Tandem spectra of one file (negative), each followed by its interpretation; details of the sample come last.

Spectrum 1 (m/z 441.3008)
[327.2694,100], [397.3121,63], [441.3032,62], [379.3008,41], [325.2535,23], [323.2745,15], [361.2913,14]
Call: C28H41O4-; most likely C28H42O4 as [M-H]-. No structure assigned. Class: Steroids and steroid derivatives.
Assigned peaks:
  m/z 323.2745 C24H35-
  m/z 325.2535 C23H33O-
  m/z 327.2694 C23H35O-
  m/z 361.2913 C27H37- (CH4O4 lost)
  m/z 379.3008 C27H39O- (CH2O3 lost)
  m/z 397.3121 C27H41O2- (CO2 lost)
  m/z 441.3032 precursor

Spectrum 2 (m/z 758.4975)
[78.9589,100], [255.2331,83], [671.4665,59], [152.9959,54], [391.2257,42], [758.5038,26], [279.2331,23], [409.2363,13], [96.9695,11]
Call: phosphatidylserine; PS 16:0_18:2; C40H74NO10P; [M-H]-.
Assigned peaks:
  m/z 78.9589 O3P-
  m/z 96.9695 H2O4P-
  m/z 152.9959 C3H6O5P-
  m/z 255.2331 C16H31O2-
  m/z 279.2331 C18H31O2-
  m/z 391.2257 C19H36O6P-
  m/z 409.2363 C19H38O7P-
  m/z 671.4665 C37H68O8P- (C3H5NO2 lost)
  m/z 758.5038 precursor

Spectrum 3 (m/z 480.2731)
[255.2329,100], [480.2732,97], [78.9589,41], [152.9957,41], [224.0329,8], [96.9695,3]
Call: C22H43NO8P-; most likely C22H44NO8P as [M-H]-. No structure assigned. Class: Glycerophospholipids.
Assigned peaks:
  m/z 78.9589 O3P-
  m/z 152.9957 C3H6O5P-
  m/z 224.0329 C6H11NO6P-
  m/z 255.2329 C16H31O2-
  m/z 480.2732 precursor
Candidates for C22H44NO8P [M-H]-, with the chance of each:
  CCCCCCCCCCCCCCCC(=O)OCC(O)COP(=O)(O)OCCNC=O (in silico): 0.10
  CCCCCCCCCCCCCCCC(=O)OCC(COP(=O)(O)OCCN)OC=O (in silico): 0.07
  not listed: 0.83

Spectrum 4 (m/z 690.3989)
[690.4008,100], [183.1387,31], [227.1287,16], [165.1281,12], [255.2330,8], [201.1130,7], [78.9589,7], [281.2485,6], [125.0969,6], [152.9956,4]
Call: C34H61NO11P-; most likely C34H62NO11P as [M-H]-. No structure assigned. Class: Glycerophospholipids.
Assigned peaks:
  m/z 78.9589 O3P-
  m/z 125.0969 C8H13O-
  m/z 152.9956 C3H6O5P-
  m/z 165.1281 C11H17O-
  m/z 183.1387 C11H19O2-
  m/z 201.1130 C10H17O4-
  m/z 227.1287 C12H19O4-
  m/z 255.2330 C16H31O2-
  m/z 281.2485 C18H33O2-
  m/z 690.4008 precursor
Candidates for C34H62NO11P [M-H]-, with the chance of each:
  CCCCCCCCCCCCCCCC(=O)OCC(COP(=O)(O)OCCNC=O)OC(=O)CCCCCCCC(O)C=CC=O (in silico): 0.14
  not listed: 0.86

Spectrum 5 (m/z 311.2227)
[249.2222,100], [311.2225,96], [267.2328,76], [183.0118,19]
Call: C18H31O4-; most likely C18H32O4 as [M-H]-. No structure assigned.
Assigned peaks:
  m/z 249.2222 C17H29O- (CH2O3 lost)
  m/z 267.2328 C17H31O2- (CO2 lost)
  m/z 311.2225 precursor

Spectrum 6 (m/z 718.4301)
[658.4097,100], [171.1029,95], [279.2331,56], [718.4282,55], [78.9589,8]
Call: Composition C36H65NO11P-; not identified further. Class: Glycerophospholipids.
Assigned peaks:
  m/z 78.9589 O3P-
  m/z 171.1029 C9H15O3-
  m/z 279.2331 C18H31O2-
  m/z 658.4097 C34H61NO9P- (C2H4O2 lost)
  m/z 718.4282 precursor

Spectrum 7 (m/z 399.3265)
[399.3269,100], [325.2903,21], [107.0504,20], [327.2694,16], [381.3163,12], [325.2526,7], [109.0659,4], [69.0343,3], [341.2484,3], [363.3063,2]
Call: Composition C27H43O2-; not identified further. Class: Steroids and steroid derivatives.
Assigned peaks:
  m/z 69.0343 C4H5O-
  m/z 107.0504 C7H7O-
  m/z 109.0659 C7H9O-
  m/z 325.2903 C24H37- (C3H6O2 lost)
  m/z 327.2694 C23H35O- (C4H8O lost)
  m/z 341.2484 C23H33O2- (C4H10 lost)
  m/z 363.3063 C27H39- (2 H2O lost)
  m/z 381.3163 C27H41O- (H2O lost)
  m/z 399.3269 precursor

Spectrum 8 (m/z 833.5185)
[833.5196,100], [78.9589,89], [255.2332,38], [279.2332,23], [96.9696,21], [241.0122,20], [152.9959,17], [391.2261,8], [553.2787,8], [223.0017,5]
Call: Head-group and chain ions give phosphatidylinositol: PI 16:0_18:2, C43H79O13P, [M-H]-.
Assigned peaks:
  m/z 78.9589 O3P-
  m/z 96.9696 H2O4P-
  m/z 152.9959 C3H6O5P-
  m/z 223.0017 C6H8O7P-
  m/z 241.0122 C6H10O8P-
  m/z 255.2332 C16H31O2-
  m/z 279.2332 C18H31O2-
  m/z 391.2261 C19H36O6P-
  m/z 553.2787 C25H46O11P-
  m/z 833.5196 precursor

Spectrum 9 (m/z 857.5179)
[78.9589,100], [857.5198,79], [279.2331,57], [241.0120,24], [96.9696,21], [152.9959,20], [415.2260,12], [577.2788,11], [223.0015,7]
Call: Fragments are those of a phosphatidylinositol. Mass fits PI 18:2_18:2, C45H79O13P, as [M-H]-. Chain lengths come from the fragments; sn-positions and double-bond positions are open.
Assigned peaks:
  m/z 78.9589 O3P-
  m/z 96.9696 H2O4P-
  m/z 152.9959 C3H6O5P-
  m/z 223.0015 C6H8O7P-
  m/z 241.0120 C6H10O8P-
  m/z 279.2331 C18H31O2-
  m/z 415.2260 C21H36O6P-
  m/z 577.2788 C27H46O11P-
  m/z 857.5198 precursor

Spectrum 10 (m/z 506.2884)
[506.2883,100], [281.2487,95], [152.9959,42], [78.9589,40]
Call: C24H45NO8P-; most likely C24H46NO8P as [M-H]-. No structure assigned. Class: Glycerophospholipids.
Assigned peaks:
  m/z 78.9589 O3P-
  m/z 152.9959 C3H6O5P-
  m/z 281.2487 C18H33O2-
  m/z 506.2883 precursor
Candidates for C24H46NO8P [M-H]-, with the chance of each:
  CCCCCCCCC=CCCCCCCCC(=O)OCC(O)COP(=O)(O)OCCNC=O (in silico): 0.13
  CCCCCCCCC=CCCCCCCCC(=O)OCC(C)OP(=O)(O)OCC(N)C(=O)O: 0.06
  not listed: 0.81

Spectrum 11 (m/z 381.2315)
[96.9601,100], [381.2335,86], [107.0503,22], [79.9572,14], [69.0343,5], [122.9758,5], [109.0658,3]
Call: Composition C18H37O6S-; not identified further. Class: Organic sulfuric acids and derivatives.
Assigned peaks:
  m/z 69.0343 C4H5O-
  m/z 96.9601 HO4S-
  m/z 107.0503 C7H7O-
  m/z 122.9758 C2H3O4S-
  m/z 381.2335 precursor

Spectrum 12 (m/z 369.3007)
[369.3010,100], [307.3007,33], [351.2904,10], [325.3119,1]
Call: Composition C22H41O4-; not identified further. Class: Fatty Acyls.
Assigned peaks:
  m/z 307.3007 C21H39O- (CH2O3 lost)
  m/z 351.2904 C22H39O3- (H2O lost)
  m/z 369.3010 precursor

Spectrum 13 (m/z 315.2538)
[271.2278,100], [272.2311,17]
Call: Composition C18H35O4-; not identified further. Possibly formed in the source.
Assigned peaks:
  m/z 271.2278 C16H31O3- (C2H4O lost)

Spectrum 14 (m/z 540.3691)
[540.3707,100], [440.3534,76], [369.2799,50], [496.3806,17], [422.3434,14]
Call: Composition C33H50NO5-; not identified further.
Assigned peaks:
  m/z 369.2799 C25H37O2-
  m/z 422.3434 C29H44NO-
  m/z 440.3534 C29H46NO2-
  m/z 496.3806 C32H50NO3- (CO2 lost)
  m/z 540.3707 precursor
Candidates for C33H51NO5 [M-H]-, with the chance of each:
  CC(NC(=O)C1(C)CCC2(C)CCC3(C)C(=CC(=O)C4C5(C)CCC(O)C(C)(C)C5CCC43C)C2C1)C(=O)O: 0.06
  CCCCCCCC(C)c1cc(OC(=O)CCCN(CC)CC(=O)O)c2c(c1)OC(C)(C)C1=C2CC(C)CC1 (in silico): 0.04
  not listed: 0.90

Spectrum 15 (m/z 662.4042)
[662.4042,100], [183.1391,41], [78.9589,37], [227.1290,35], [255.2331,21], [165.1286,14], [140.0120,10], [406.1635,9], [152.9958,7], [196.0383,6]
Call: Composition C33H61NO10P-; not identified further. Class: Glycerophospholipids.
Assigned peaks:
  m/z 78.9589 O3P-
  m/z 140.0120 C2H7NO4P-
  m/z 152.9958 C3H6O5P-
  m/z 165.1286 C11H17O-
  m/z 183.1391 C11H19O2-
  m/z 196.0383 C5H11NO5P-
  m/z 227.1290 C12H19O4-
  m/z 255.2331 C16H31O2-
  m/z 406.1635 C17H29NO8P-
  m/z 662.4042 precursor

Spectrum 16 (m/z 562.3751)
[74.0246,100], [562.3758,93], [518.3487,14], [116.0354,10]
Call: C32H52NO7-; most likely C32H53NO7 as [M-H]-. No structure assigned. Class: Steroids and steroid derivatives.
Assigned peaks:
  m/z 74.0246 C2H4NO2-
  m/z 116.0354 C4H6NO3-
  m/z 518.3487 C30H48NO6- (C2H4O lost)
  m/z 562.3758 precursor

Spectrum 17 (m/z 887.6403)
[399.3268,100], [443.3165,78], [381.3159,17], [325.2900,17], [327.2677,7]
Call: Composition C56H87O8-; not identified further.
Assigned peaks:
  m/z 325.2900 C24H37-
  m/z 381.3159 C27H41O-
  m/z 399.3268 C27H43O2-
  m/z 443.3165 C28H43O4-

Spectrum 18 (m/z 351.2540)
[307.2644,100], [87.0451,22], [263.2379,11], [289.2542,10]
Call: C21H35O4-; most likely C21H36O4 as [M-H]-. No structure assigned.
Assigned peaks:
  m/z 87.0451 C4H7O2-
  m/z 263.2379 C18H31O- (C3H4O3 lost)
  m/z 289.2542 C20H33O- (CH2O3 lost)
  m/z 307.2644 C20H35O2- (CO2 lost)

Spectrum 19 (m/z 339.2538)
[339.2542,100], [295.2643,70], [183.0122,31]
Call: C20H35O4-; most likely C20H36O4 as [M-H]-. No structure assigned.
Assigned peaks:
  m/z 295.2643 C19H35O2- (CO2 lost)
  m/z 339.2542 precursor

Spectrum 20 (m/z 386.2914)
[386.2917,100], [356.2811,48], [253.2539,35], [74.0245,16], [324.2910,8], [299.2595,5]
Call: Composition C21H40NO5-; not identified further. Class: Fatty Acyls.
Assigned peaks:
  m/z 74.0245 C2H4NO2-
  m/z 253.2539 C17H33O-
  m/z 299.2595 C18H35O3- (C3H5NO2 lost)
  m/z 324.2910 C20H38NO2- (CH2O3 lost)
  m/z 356.2811 C20H38NO4- (CH2O lost)
  m/z 386.2917 precursor

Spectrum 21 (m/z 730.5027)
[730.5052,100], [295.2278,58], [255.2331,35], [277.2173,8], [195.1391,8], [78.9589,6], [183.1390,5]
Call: Lipid PE 34:2;O (C39H74NO9P, [M-H]-); chains and positions are not fixed.
Assigned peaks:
  m/z 78.9589 O3P-
  m/z 183.1390 C11H19O2-
  m/z 195.1391 C12H19O2-
  m/z 255.2331 C16H31O2-
  m/z 277.2173 C18H29O2-
  m/z 295.2278 C18H31O3-
  m/z 730.5052 precursor

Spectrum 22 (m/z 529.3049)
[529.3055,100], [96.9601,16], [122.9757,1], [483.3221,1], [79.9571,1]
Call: C24H49O10S-; most likely C24H50O10S as [M-H]-. No structure assigned. Class: Organic sulfuric acids and derivatives.
Assigned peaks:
  m/z 96.9601 HO4S-
  m/z 122.9757 C2H3O4S-
  m/z 529.3055 precursor
Candidates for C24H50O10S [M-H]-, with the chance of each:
  CCCCCCCCCCCCOCCOCCOCCOCCOCCOCCOS(=O)(=O)O: 0.48
  not listed: 0.52

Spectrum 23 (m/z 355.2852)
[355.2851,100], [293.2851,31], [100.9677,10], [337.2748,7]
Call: C21H39O4-; most likely C21H40O4 as [M-H]-. No structure assigned. Class: Fatty Acyls.
Assigned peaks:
  m/z 293.2851 C20H37O- (CH2O3 lost)
  m/z 337.2748 C21H37O3- (H2O lost)
  m/z 355.2851 precursor
Candidates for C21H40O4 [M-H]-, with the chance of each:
  Japanic acid, O=C(O)CCCCCCCCCCCCCCCCCCCC(=O)O: 0.50
  not listed: 0.50

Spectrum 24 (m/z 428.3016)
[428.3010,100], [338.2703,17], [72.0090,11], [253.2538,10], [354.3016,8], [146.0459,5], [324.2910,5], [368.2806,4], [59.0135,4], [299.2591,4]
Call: Composition C23H42NO6-; not identified further. Class: Carboxylic acids and derivatives.
Assigned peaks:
  m/z 59.0135 C2H3O2-
  m/z 72.0090 C2H2NO2-
  m/z 146.0459 C5H8NO4-
  m/z 253.2538 C17H33O-
  m/z 299.2591 C18H35O3-
  m/z 324.2910 C20H38NO2-
  m/z 338.2703 C20H36NO3- (C3H6O3 lost)
  m/z 354.3016 C21H40NO3- (C2H2O3 lost)
  m/z 368.2806 C21H38NO4- (C2H4O2 lost)
  m/z 428.3010 precursor

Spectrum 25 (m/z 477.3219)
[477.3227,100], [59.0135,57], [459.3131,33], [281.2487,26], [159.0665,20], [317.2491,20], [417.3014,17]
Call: Composition C28H45O6-; not identified further.
Assigned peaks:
  m/z 59.0135 C2H3O2-
  m/z 159.0665 C7H11O4-
  m/z 281.2487 C18H33O2-
  m/z 317.2491 C21H33O2-
  m/z 417.3014 C26H41O4- (C2H4O2 lost)
  m/z 459.3131 C28H43O5- (H2O lost)
  m/z 477.3227 precursor

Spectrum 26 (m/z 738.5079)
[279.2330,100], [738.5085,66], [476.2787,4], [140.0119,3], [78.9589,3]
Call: Head-group and chain ions give phosphatidylethanolamine: PE 18:2_18:2, C41H74NO8P, [M-H]-.
Assigned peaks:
  m/z 279.2330 C18H31O2-
  m/z 738.5085 precursor

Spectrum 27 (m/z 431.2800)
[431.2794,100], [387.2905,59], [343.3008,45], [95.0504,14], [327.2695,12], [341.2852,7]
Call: C26H39O5-; most likely C26H40O5 as [M-H]-. No structure assigned.
Assigned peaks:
  m/z 95.0504 C6H7O-
  m/z 327.2695 C23H35O-
  m/z 341.2852 C24H37O- (C2H2O4 lost)
  m/z 343.3008 C24H39O- (C2O4 lost)
  m/z 387.2905 C25H39O3- (CO2 lost)
  m/z 431.2794 precursor

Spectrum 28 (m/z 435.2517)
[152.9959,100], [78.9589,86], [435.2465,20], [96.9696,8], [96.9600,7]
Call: C21H40O7P-; most likely C21H41O7P as [M-H]-. No structure assigned. Class: Glycerophospholipids.
Assigned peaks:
  m/z 78.9589 O3P-
  m/z 96.9696 H2O4P-
  m/z 152.9959 C3H6O5P-

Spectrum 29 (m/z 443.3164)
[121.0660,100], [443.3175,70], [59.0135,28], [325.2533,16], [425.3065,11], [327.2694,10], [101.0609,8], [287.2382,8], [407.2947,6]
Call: Composition C28H43O4-; not identified further.
Assigned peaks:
  m/z 59.0135 C2H3O2-
  m/z 101.0609 C5H9O2-
  m/z 121.0660 C8H9O-
  m/z 287.2382 C20H31O-
  m/z 325.2533 C23H33O-
  m/z 327.2694 C23H35O-
  m/z 407.2947 C28H39O2- (2 H2O lost)
  m/z 425.3065 C28H41O3- (H2O lost)
  m/z 443.3175 precursor

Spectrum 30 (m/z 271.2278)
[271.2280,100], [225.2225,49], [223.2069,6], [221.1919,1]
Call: Composition C16H31O3-; not identified further. Class: Fatty Acyls.
Assigned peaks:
  m/z 223.2069 C15H27O- (CH4O2 lost)
  m/z 225.2225 C15H29O- (CH2O2 lost)
  m/z 271.2280 precursor
